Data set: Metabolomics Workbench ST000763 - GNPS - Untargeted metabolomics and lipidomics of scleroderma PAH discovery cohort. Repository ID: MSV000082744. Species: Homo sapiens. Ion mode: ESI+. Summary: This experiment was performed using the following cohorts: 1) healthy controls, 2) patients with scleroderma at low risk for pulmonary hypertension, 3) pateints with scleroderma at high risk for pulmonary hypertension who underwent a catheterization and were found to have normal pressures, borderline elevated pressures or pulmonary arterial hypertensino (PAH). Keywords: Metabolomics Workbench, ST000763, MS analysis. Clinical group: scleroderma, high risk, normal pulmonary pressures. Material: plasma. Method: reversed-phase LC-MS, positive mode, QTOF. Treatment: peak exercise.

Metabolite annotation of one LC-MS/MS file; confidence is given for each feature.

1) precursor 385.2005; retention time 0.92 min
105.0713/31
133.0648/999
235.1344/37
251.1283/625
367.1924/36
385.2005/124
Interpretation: Composition C23H29O5+; not identified further. Confidence 0.99.
Assigned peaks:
  m/z 133.0648 C9H9O+
  m/z 251.1283 C14H19O4+
  m/z 385.2005 precursor

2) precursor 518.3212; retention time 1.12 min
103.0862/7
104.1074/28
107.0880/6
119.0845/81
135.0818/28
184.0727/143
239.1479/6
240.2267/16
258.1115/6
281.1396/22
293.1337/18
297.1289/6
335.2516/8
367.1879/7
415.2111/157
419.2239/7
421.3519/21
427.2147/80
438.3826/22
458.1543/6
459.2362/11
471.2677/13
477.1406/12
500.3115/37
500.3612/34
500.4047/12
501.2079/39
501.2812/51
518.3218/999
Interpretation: Fragments are those of a lysophosphatidylcholine. Mass fits LPC 18:3, C26H48NO7P, as [M+H]+.
Assigned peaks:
  m/z 104.1074 C5H14NO+
  m/z 119.0845 C9H11+
  m/z 184.0727 C5H15NO4P+
  m/z 367.1879 C16H32O7P+
  m/z 415.2111 C20H34NO6P+•
  m/z 500.3115 C26H47NO6P+ (H2O lost)
  m/z 518.3218 precursor

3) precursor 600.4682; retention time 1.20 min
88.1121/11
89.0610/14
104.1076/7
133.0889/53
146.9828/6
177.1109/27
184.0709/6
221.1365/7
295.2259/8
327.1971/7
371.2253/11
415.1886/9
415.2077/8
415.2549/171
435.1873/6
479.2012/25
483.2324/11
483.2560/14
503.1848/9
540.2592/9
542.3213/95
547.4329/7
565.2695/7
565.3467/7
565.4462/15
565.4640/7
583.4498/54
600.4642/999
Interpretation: Composition C30H66NO10+; not identified further. Confidence 0.99.
Assigned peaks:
  m/z 295.2259 C18H31O3+
  m/z 371.2253 C16H35O9+
  m/z 415.2549 C18H39O10+
  m/z 600.4642 precursor

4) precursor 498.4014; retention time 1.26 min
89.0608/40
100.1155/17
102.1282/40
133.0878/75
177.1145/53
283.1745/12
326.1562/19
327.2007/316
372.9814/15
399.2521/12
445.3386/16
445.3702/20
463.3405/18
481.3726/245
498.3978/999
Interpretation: Composition C25H56NO8+; not identified further. Confidence 0.98.
Assigned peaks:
  m/z 89.0608 C4H9O2+
  m/z 177.1145 C11H15NO+•
  m/z 327.2007 C14H31O8+
  m/z 481.3726 C25H53O8+ (NH3 lost)
  m/z 498.3978 precursor

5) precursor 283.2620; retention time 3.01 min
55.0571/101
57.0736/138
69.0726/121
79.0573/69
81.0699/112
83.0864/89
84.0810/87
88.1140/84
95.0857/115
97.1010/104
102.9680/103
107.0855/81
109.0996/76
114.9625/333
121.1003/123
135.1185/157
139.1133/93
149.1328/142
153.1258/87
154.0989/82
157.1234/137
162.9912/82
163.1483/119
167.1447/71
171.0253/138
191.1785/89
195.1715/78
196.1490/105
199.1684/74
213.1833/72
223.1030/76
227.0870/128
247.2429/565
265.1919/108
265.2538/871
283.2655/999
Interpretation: Composition C18H35O2+; not identified further. Confidence 0.98.
Assigned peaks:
  m/z 81.0699 C6H9+
  m/z 83.0864 C6H11+
  m/z 95.0857 C7H11+
  m/z 97.1010 C7H13+
  m/z 107.0855 C8H11+
  m/z 121.1003 C9H13+
  m/z 149.1328 C11H17+
  m/z 157.1234 C9H17O2+
  m/z 199.1684 C12H23O2+ (C6H12 lost)
  m/z 247.2429 C18H31+ (2 H2O lost)
  m/z 265.2538 C18H33O+ (H2O lost)
  m/z 283.2655 precursor

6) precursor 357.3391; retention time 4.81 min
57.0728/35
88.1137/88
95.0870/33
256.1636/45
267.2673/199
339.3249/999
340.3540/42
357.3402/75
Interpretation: Ion C22H45O3+, likely [M+H]+ of C22H44O3; structure open. Confidence 0.99.
Assigned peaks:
  m/z 267.2673 C18H35O+ (C4H10O2 lost)
  m/z 339.3249 C22H43O2+ (H2O lost)
  m/z 357.3402 precursor
Possible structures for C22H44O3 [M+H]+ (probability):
  18% 3-hydroxybutyl octadecanoate, CCCCCCCCCCCCCCCCCC(=O)OCCC(C)O
  4% 2-hydroxybutyl octadecanoate, CCCCCCCCCCCCCCCCCC(=O)OCC(O)CC
  78% not listed

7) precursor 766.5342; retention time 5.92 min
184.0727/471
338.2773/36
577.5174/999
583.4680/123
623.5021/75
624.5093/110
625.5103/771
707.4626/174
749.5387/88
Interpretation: Composition C41H78NNaO8P+; not identified further. Confidence 0.95.
Assigned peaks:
  m/z 707.4626 C38H69NaO8P+ (C3H9N lost)

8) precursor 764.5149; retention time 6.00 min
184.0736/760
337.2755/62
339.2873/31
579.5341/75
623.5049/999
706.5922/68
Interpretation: Ion C43H75NO8P+, likely [M+H]+ of C43H74NO8P; structure open. Confidence 0.95.
Assigned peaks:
  m/z 184.0736 C5H15NO4P+
  m/z 337.2755 C21H37O3+
  m/z 579.5341 C37H71O4+
  m/z 623.5049 C41H67O4+
